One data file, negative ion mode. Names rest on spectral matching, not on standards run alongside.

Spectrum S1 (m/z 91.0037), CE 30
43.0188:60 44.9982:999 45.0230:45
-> Composition C2H3O4-; not identified further. This ion alone may not settle the call. Estimated probability 0.98. Retention time: 82 s.
Fragment ions: 44.9982 = CHO2-

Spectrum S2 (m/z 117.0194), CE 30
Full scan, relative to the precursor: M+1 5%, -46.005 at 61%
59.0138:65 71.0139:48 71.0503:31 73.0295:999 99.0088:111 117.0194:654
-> Composition C4H5O4-; not identified further. Estimated probability 1.00. Retention time: 83 s.
Fragment ions: 59.0138 = C2H3O2-; 71.0139 = C3H3O2-; 73.0295 = C3H5O2-; 99.0088 = C4H3O3-; 117.0194 = C4H5O4- precursor

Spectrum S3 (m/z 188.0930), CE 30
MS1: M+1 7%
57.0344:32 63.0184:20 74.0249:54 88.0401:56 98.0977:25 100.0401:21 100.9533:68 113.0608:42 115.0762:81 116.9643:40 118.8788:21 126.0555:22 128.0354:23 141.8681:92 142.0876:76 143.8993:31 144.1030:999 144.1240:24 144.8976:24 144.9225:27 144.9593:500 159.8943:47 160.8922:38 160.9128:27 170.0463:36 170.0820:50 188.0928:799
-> Composition C8H14NO4-; not identified further. Likely class: Carboxylic acids and derivatives. Estimated probability 1.00. Retention time: 83 s.
Fragment ions: 74.0249 = C2H4NO2-; 88.0401 = C3H6NO2-; 113.0608 = C6H9O2-; 115.0762 = C6H11O2-; 142.0876 = C7H12NO2-; 144.1030 = C7H14NO2-; 170.0820 = C8H12NO3-; 188.0928 = C8H14NO4- precursor

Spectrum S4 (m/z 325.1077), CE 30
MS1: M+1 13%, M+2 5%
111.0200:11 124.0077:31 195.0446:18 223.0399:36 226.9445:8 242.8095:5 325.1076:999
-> Composition C11H21N2O7S-; not identified further. Likely class: Carboxylic acids and derivatives. Estimated probability 0.99. Retention time: 83 s.
Fragment ions: 111.0200 = C4H3N2O2-; 124.0077 = C2H6NO3S-; 195.0446 = C5H11N2O4S-; 223.0399 = C6H11N2O5S-; 325.1076 = C11H21N2O7S- precursor

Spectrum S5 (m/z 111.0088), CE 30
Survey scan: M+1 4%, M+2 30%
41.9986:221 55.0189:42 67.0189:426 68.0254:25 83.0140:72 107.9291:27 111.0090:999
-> Ion C5H3O3-, likely [M-H]- of C5H4O3; structure open. Estimated probability 0.98. Retention time: 82 s.
Ranked candidates for C5H4O3 [M-H]-: 5-hydroxyfuran-2-carbaldehyde, O=Cc1ccc(O)o1: 0.12; 5-hydroxypyran-2-one, O=c1ccc(O)co1: 0.04; 3-hydroxy-2H-pyran-2-one, O=c1occcc1O: 0.04; not listed: 0.80
Fragment ions: 55.0189 = C3H3O-; 67.0189 = C4H3O-; 83.0140 = C4H3O2-; 111.0090 = C5H3O3- precursor

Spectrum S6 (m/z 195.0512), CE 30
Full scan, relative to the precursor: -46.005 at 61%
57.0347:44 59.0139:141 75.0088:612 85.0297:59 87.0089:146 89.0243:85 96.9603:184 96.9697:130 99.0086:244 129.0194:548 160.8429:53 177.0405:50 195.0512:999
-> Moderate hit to Gluconic acid, O=C(O)C(O)C(O)C(O)C(O)CO; C6H12O7 as [M-H]-. The formula is firmer than the structure. Retention time: 81 s.
Fragment ions: 57.0347 = C3H5O-; 59.0139 = C2H3O2-; 75.0088 = C2H3O3-; 85.0297 = C4H5O2-; 87.0089 = C3H3O3-; 89.0243 = C3H5O3-; 99.0086 = C4H3O3-; 129.0194 = C5H5O4-; 177.0405 = C6H9O6-; 195.0512 = C6H11O7- precursor

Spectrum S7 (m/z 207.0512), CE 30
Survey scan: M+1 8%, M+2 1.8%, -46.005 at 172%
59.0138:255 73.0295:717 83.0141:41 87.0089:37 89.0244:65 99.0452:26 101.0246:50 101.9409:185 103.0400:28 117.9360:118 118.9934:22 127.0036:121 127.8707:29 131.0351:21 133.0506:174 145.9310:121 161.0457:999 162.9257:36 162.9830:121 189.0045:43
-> Composition C7H11O7-; not identified further. Estimated probability 1.00. Retention time: 84 s.
Fragment ions: 59.0138 = C2H3O2-; 73.0295 = C3H5O2-; 83.0141 = C4H3O2-; 89.0244 = C3H5O3-; 101.0246 = C4H5O3-; 127.0036 = C5H3O4-; 133.0506 = C5H9O4-; 161.0457 = C6H9O5-

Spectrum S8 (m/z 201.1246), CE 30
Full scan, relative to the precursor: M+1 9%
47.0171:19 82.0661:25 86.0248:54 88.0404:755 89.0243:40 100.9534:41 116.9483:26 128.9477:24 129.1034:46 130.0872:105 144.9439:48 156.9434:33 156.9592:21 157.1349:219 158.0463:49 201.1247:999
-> Ion C9H17N2O3-, likely [M-H]- of C9H18N2O3; structure open. Likely class: Carboxylic acids and derivatives. Estimated probability 0.97. Retention time: 84 s.
Fragment ions: 86.0248 = C3H4NO2-; 88.0404 = C3H6NO2-; 89.0243 = C3H5O3-; 129.1034 = C6H13N2O-; 130.0872 = C6H12NO2-; 157.1349 = C8H17N2O-; 201.1247 = C9H17N2O3- precursor

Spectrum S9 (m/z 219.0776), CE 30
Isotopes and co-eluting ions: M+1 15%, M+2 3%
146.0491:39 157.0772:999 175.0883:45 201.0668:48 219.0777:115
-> Ion C11H11N2O3-, likely [M-H]- of C11H12N2O3; structure open. Estimated probability 0.99. Retention time: 83 s.
Ranked candidates for C11H12N2O3 [M-H]-: O=C(O)C1CC2(O)c3ccccc3NC2N1: 0.30; Oxindolylalanine, NC(CC1C(=O)Nc2ccccc21)C(=O)O: 0.20; O=C(O)C1CC2c3ccccc3NOC2N1: 0.06; not listed: 0.44
Fragment ions: 157.0772 = C10H9N2-; 175.0883 = C10H11N2O-; 201.0668 = C11H9N2O2-; 219.0777 = C11H11N2O3- precursor

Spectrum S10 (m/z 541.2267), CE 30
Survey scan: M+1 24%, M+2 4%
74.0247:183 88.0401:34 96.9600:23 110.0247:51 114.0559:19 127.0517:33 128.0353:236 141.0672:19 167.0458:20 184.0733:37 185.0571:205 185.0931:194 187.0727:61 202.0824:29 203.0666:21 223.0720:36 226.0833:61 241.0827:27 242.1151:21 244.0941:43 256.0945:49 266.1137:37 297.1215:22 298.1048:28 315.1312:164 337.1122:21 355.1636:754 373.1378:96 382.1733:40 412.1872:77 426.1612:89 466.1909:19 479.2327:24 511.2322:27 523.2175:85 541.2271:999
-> Composition C22H33N6O10-; not identified further. Estimated probability 0.99. Retention time: 82 s.
Fragment ions: 74.0247 = C2H4NO2-; 88.0401 = C3H6NO2-; 110.0247 = C5H4NO2-; 127.0517 = C5H7N2O2-; 128.0353 = C5H6NO3-; 184.0733 = C7H10N3O3-; 185.0571 = C7H9N2O4-; 185.0931 = C8H13N2O3-; 187.0727 = C7H11N2O4-; 223.0720 = C10H11N2O4-; 226.0833 = C9H12N3O4-; 244.0941 = C9H14N3O5-; 256.0945 = C10H14N3O5-; 315.1312 = C12H19N4O6-; 355.1636 = C17H25NO7-•; 382.1733 = C16H24N5O6-; 412.1872 = C20H24N6O4-•; 523.2175 = C22H31N6O9-; 541.2271 = C22H33N6O10- precursor

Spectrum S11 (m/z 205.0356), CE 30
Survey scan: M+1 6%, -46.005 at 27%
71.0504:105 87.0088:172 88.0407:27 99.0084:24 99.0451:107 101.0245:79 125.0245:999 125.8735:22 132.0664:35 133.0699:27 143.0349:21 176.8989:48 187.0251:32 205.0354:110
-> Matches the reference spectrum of 2-methylcitrate. Formula C7H10O7, ion [M-H]-, structure CC(C(=O)O)C(O)(CC(=O)O)C(=O)O. A positional isomer or stereoisomer could give the same spectrum. Retention time: 84 s.
Fragment ions: 71.0504 = C4H7O-; 87.0088 = C3H3O3-; 99.0451 = C5H7O2-; 101.0245 = C4H5O3-; 125.0245 = C6H5O3-; 143.0349 = C6H7O4-; 187.0251 = C7H7O6-; 205.0354 = C7H9O7- precursor

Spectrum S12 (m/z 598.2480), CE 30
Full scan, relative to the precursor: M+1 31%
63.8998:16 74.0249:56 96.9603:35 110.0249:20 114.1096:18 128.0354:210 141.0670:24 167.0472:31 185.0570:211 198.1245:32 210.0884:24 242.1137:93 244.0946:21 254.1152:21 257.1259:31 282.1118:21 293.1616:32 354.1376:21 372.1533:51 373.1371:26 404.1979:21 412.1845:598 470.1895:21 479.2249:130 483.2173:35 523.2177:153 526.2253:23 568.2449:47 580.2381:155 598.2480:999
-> Ion C24H36N7O11-, likely [M-H]- of C24H37N7O11; structure open. Estimated probability 0.92. Retention time: 83 s.
Fragment ions: 74.0249 = C2H4NO2-; 128.0354 = C5H6NO3-; 167.0472 = C7H7N2O3-; 185.0570 = C7H9N2O4-; 198.1245 = C9H16N3O2-; 210.0884 = C9H12N3O3-; 242.1137 = C8H14N6O3-•; 257.1259 = C10H17N4O4-; 372.1533 = C14H22N5O7-; 373.1371 = C14H21N4O8-; 412.1845 = C17H26N5O7-; 580.2381 = C24H34N7O10-; 598.2480 = C24H36N7O11- precursor

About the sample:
Species: Lacticaseibacillus casei
MS platform: Thermo Orbitrap Exploris 120
Study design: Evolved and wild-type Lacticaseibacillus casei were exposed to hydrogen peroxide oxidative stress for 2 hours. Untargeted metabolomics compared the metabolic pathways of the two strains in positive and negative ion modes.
Genotype: evolved strain
Time: 2 hours
Method: negative ion mode, reversed phase
Material: bacterial cells
Treatment: hydrogen peroxide oxidative stress
Medium: MRS
Dose: 1.5 mM
Dataset: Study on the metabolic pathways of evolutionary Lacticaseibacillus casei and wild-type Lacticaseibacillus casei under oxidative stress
